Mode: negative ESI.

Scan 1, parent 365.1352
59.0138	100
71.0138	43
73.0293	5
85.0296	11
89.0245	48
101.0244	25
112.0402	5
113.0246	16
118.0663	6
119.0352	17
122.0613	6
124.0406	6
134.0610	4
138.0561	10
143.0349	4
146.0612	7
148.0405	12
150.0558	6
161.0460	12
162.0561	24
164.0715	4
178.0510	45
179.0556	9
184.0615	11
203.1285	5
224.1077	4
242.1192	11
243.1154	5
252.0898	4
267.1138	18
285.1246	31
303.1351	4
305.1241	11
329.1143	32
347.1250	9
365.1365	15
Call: Tentative composition C17H21N2O7-. Energy setting: 27.5.
Peak assignments: 365.1365: C17H21N2O7- precursor; 347.1250: C17H19N2O6- (loss of H2O); 329.1143: C17H17N2O5- (loss of 2 H2O); 303.1351: C16H19N2O4- (loss of CH2O3); 285.1246: C16H17N2O3- (loss of CH4O4); 267.1138: C16H15N2O2- (loss of CH6O5); 243.1154: C14H15N2O2- (loss of C3H6O5); 242.1192: C15H16NO2- (loss of C2H5NO5); 184.0615: C8H10NO4- (loss of C9H11NO3); 178.0510: C9H8NO3- (loss of C8H13NO4); 164.0715: C9H10NO2-; 162.0561: C9H8NO2-; 161.0460: C6H9O5-; 150.0558: C8H8NO2-; 148.0405: C8H6NO2-; 146.0612: C9H8NO-; 143.0349: C6H7O4-; 138.0561: C7H8NO2-; 134.0610: C8H8NO-; 124.0406: C6H6NO2-; 122.0613: C7H8NO-; 119.0352: C4H7O4-; 118.0663: C8H8N-; 113.0246: C5H5O3-; 112.0402: C5H6NO2-; 101.0244: C4H5O3-; 89.0245: C3H5O3-; 85.0296: C4H5O2-; 73.0293: C3H5O2-; 71.0138: C3H3O2-; 59.0138: C2H3O2-
Possible structures for C17H22N2O7 [M-H]- (probability): 7% N-(1-Deoxy-1-fructosyl)tryptophan, O=C(O)C(Cc1c[nH]c2ccccc12)NCC1(O)OC(CO)C(O)C1O; 5% O=C(O)C(Cc1c[nH]c2ccccc12)NCC1(O)OCC(O)C(O)C1O; 3% O=C(O)C(Cc1c[nH]c2ccccc12)NC1(CO)OCC(O)C(O)C1O; 85% other

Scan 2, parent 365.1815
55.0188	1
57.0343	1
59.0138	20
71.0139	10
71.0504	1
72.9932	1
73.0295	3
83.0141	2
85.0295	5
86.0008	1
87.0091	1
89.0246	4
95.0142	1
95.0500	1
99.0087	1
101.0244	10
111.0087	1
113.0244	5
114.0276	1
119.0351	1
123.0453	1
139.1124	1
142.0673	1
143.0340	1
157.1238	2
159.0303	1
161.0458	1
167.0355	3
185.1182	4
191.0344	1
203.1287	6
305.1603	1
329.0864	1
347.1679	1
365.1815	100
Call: The ion is C16H29O9-. Energy setting: 27.5.
Peak assignments: 365.1815: C16H29O9- precursor; 203.1287: C10H19O4- (loss of C6H10O5); 185.1182: C10H17O3- (loss of C6H12O6); 167.0355: C8H7O4- (loss of C8H22O5); 161.0458: C6H9O5-; 157.1238: C9H17O2-; 139.1124: C9H15O-; 123.0453: C7H7O2-; 119.0351: C4H7O4-; 113.0244: C5H5O3-; 101.0244: C4H5O3-; 99.0087: C4H3O3-; 95.0142: C5H3O2-; 89.0246: C3H5O3-; 87.0091: C3H3O3-; 85.0295: C4H5O2-; 83.0141: C4H3O2-; 73.0295: C3H5O2-; 72.9932: C2HO3-; 71.0139: C3H3O2-; 59.0138: C2H3O2-; 55.0188: C3H3O-

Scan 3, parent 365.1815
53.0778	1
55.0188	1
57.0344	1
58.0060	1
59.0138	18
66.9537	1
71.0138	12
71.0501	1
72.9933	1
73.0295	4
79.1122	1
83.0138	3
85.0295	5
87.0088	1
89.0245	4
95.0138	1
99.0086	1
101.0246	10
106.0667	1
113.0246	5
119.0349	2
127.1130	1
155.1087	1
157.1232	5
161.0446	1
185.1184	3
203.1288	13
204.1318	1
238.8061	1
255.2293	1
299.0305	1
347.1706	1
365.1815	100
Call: The ion is C16H29O9-. Energy setting: 27.5.
Peak assignments: 365.1815: C16H29O9- precursor; 203.1288: C10H19O4- (loss of C6H10O5); 185.1184: C10H17O3- (loss of C6H12O6); 157.1232: C9H17O2-; 127.1130: C8H15O-; 119.0349: C4H7O4-; 113.0246: C5H5O3-; 101.0246: C4H5O3-; 99.0086: C4H3O3-; 89.0245: C3H5O3-; 87.0088: C3H3O3-; 85.0295: C4H5O2-; 83.0138: C4H3O2-; 73.0295: C3H5O2-; 71.0138: C3H3O2-; 59.0138: C2H3O2-; 57.0344: C3H5O-; 55.0188: C3H3O-

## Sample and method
Study organism: Arundina graminifolia
Mass spectrometer: Q Exactive
Data set: Reference metabolome of Arundina graminifolia, several tissues, redundant spectra removed
